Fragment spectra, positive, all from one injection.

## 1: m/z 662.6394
203.1809 1
247.2424 1
252.2701 3
264.2679 15 C18H34N+
265.2502 1
278.2831 1 C19H36N+
280.3022 1
282.2799 2 C18H36NO+
341.3032 2 C21H41O3+
384.4268 2
398.3980 2 C25H52NO2+
607.3838 1
632.6271 6
644.6305 15 C43H82NO2+ (loss of H2O)
645.5239 1
645.5574 1
660.5257 1
662.6403 100 precursor
Call: [M+H]+ of Cer 18:1;O2/25:1, C43H83NO3 (rule-based lipid annotation). Retention time: 506 s.

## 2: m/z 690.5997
185.1322 1
199.1458 1
203.1785 2
217.1867 2
231.2093 2
264.2684 1
267.2689 1
297.2604 3
315.2695 10 C22H35O+
341.3040 35 C21H41O3+
369.3485 2
371.2906 2
389.3027 24
405.3074 1
519.4315 1
575.5032 3 C37H67O4+
655.5635 37 C43H75O4+ (loss of H2O + NH3)
670.6050 2
673.5724 51
690.6033 100 precursor
Call: Level 3: DG 18:0_22:4 | C43H76O5 | [M+NH4]+. Retention time: 507 s.

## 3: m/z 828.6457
184.0732 2
264.2703 6
618.6106 2
630.6128 14
648.6291 16 C42H82NO3+
687.6268 90 C45H83O4+
810.6761 55
828.6529 100 precursor
Call: Level 3: PE 42:2 | C47H90NO8P | [M+H]+. Retention time: 507 s.

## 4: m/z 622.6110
252.2689 3
264.2686 44 C18H34N+
282.2779 5 C18H36NO+
339.2901 9 C21H39O3+
574.5909 2
586.5889 10 C40H76NO+ (loss of 2 H2O)
604.6008 100 C40H78NO2+ (loss of H2O)
622.6092 34 precursor
Call: Fragments are those of a ceramide. Mass fits Cer 18:1;O2/22:0, C40H79NO3, as [M+H]+. Double-bond positions are not determined. Retention time: 510 s.

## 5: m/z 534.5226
252.2706 6
264.2678 94 C18H34N+
268.3008 100 C18H38N+
282.2794 23 C18H36NO+
284.2921 14
294.2812 10
504.5170 6
516.5102 39
532.8409 15
Call: [M+H-H2O]+ of Cer 18:1;O2/17:0, C35H69NO3 (rule-based lipid annotation). Retention time: 512 s.

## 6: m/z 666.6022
291.2657 3
337.2692 2
339.2894 8 C21H39O3+
341.3038 42 C21H41O3+
354.4117 4
365.3028 39
367.3199 9 C23H43O3+
369.3354 4
631.5620 100
648.6385 5
649.5802 7 C41H77O5+ (loss of NH3)
666.5995 73 precursor
Call: DG 18:0_20:2, C41H76O5, [M+NH4]+; diacylglycerol by its class-specific fragments. Retention time: 512 s.

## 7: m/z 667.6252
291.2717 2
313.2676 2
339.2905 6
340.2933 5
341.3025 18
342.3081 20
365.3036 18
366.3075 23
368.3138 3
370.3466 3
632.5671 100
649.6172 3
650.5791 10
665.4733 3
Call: Unassigned. Retention time: 512 s.

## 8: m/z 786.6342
184.0714 1
294.3147 1 C20H40N+
307.2987 2 C21H39O+
339.2881 3 C21H39O3+
367.3199 1
390.2749 2 C20H41NO4P+
392.2905 16 C20H43NO4P+
395.3500 31 C25H47O3+
397.3678 3 C25H49O3+
420.3224 1
423.3719 1
448.3527 2 C24H51NO4P+
518.3592 2 C27H53NO6P+
645.6139 10
768.6229 2 C45H87NO6P+ (loss of H2O)
786.6337 100 precursor
Call: Ion C45H89NO7P+, likely [M+H]+ of C45H88NO7P; structure open. Likely class: Glycerophospholipids. (p = 1.00). Retention time: 520 s.

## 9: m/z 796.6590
125.0925 5
125.0981 8
132.1390 16 C7H18NO+
184.0790 6
264.2693 31 C18H34N+
265.2637 5
491.3743 7
497.3695 23 C28H51NO6+•
497.3905 35
497.4188 7 C30H57O5+
523.3986 100 C31H55O6+
577.4839 11 C36H65O5+
577.5169 76 C37H69O4+
577.5488 16
616.5967 7
634.6382 22 C46H82+•
655.5591 50
698.6183 16 C46H82O4+•
701.2715 12
736.6415 8 C45H86NO6+ (loss of C2H4O2)
737.5102 16
737.5458 16
747.6180 38
Call: hexosylceramide; HexCer 18:1;O2/23:1; C47H89NO8; [M+H]+. Retention time: 520 s.

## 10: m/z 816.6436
184.0721 23 C9H12O4+•
185.0759 3
631.5623 2
636.6492 3
654.6619 4
675.6253 100 C44H83O4+
Call: Precursor ion composition C46H91NO8P+; no structure assigned. Retention time: 520 s.

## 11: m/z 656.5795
183.1737 1
309.0376 2
309.0562 1
309.2758 1
337.0648 1
339.2946 1
355.3140 1
383.3154 25 C23H43O4+
397.3271 1
411.3480 18 C25H47O4+
439.3727 31
467.4033 6
495.4164 2
495.4426 16 C31H59O4+
523.4451 1
523.4633 1
523.4776 3 C36H61NO+•
537.4846 1
551.4727 1
551.5181 1
591.3587 1
591.3840 3
621.4218 2
621.5659 3
639.4641 1
639.5319 1
639.5683 1
656.5784 100 precursor
Call: Lipid: TG 36:0 (C39H74O6, [M+NH4]+). Only the total of carbons and double bonds is known. Retention time: 522 s.

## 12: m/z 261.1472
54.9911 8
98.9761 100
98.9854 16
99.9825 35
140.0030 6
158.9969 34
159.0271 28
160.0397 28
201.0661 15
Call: No annotation. Retention time: 524 s.

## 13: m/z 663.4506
263.2513 1
327.0886 1
337.2736 1
339.2887 1
383.1355 1
439.1989 8
495.2645 30 C30H40O4P+
551.3256 26 C34H48O4P+
576.5999 1
607.3901 30 C38H56O4P+ (loss of C4H8)
627.6240 1
645.6086 1
645.6368 4
661.3445 2
663.4501 100 precursor
Call: Tris(2,4-di-tert-butylphenyl)phosphate, C42H63O4P, [M+H]+, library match (level 2). SMILES CC(C)(C)c1ccc(OP(=O)(Oc2ccc(C(C)(C)C)cc2C(C)(C)C)Oc2ccc(C(C)(C)C)cc2C(C)(C)C)c(C(C)(C)C)c1. Retention time: 528 s.

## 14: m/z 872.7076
86.0971 1
124.9995 1 C2H6O4P+
184.0719 16
608.4619 1 C32H67NO7P+
689.6367 1
869.9191 4
872.7042 100 precursor
Call: PC 42:1, C50H98NO8P, [M+H]+; phosphatidylcholine by its class-specific fragments. Retention time: 530 s.

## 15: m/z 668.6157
132.1388 2
313.2751 3
339.2907 24 C21H39O3+
341.3049 13 C21H41O3+
367.3193 14 C23H43O3+
369.3361 30 C23H45O3+
395.3516 6 C25H47O3+
633.5788 100 C41H77O4+ (loss of H2O + NH3)
650.6467 4
651.6027 7
668.6172 58 precursor
Call: Lipid: DG 38:1 (C41H78O5, [M+NH4]+). Only the total of carbons and double bonds is known. Retention time: 532 s.

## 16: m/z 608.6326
268.3000 20 C18H38N+
286.3112 3 C18H40NO+
340.3569 7 C22H46NO+
521.5467 2
550.5905 2 C37H76NO+ (loss of C3H6O)
590.6202 28 C40H80NO+ (loss of H2O)
591.6036 1
608.6332 100 precursor
Call: Ion C40H82NO2+, likely [M+H]+ of C40H81NO2; structure open. Likely class: Fatty Acyls. (p = 1.00). Retention time: 535 s.
Possible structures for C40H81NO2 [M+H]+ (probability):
  N-[(2S,3R)-3-hydroxyoctadecan-2-yl]docosanamide, CCCCCCCCCCCCCCCCCCCCCC(=O)NC(C)C(O)CCCCCCCCCCCCCCC, p=0.30
  CCCCCCCCCCCCCCCCCCCCCC(=O)NC(CO)CCCCCCCCCCCCCCCC (in silico), p=0.05
  not listed, p=0.65

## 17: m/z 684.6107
183.1737 1
383.3143 8 C23H43O4+
411.3453 40 C25H47O4+
439.3767 17 C27H51O4+
467.4073 26 C29H55O4+
495.4241 1
495.4474 4
523.4753 9
551.5004 20 C35H67O4+
682.4118 1
684.6096 100 precursor
Call: [M+NH4]+ of TG 38:0, C41H78O6 (rule-based lipid annotation). Only the total of carbons and double bonds is known. Retention time: 547 s.

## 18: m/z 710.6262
265.2522 2 C18H33O+
409.3315 24 C25H45O4+
411.3458 31 C25H47O4+
437.3611 25 C27H49O4+
439.3843 1
577.5178 28 C37H69O4+
605.5459 25
680.6212 2 C42H82NO5+ (loss of CH2O)
692.6836 2
693.6044 1
710.6270 100 precursor
Call: triacylglycerol; TG 40:1; C43H80O6; [M+NH4]+. Retention time: 553 s.

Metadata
Organism or sample type: Mus musculus
Study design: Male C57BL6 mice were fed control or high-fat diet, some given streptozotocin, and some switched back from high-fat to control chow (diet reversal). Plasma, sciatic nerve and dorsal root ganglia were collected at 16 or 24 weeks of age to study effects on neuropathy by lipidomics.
Sample: time: 16 weeks of age; treatment: high-fat diet plus streptozotocin; strain: C57BL/6; material: dorsal root ganglia
Dataset: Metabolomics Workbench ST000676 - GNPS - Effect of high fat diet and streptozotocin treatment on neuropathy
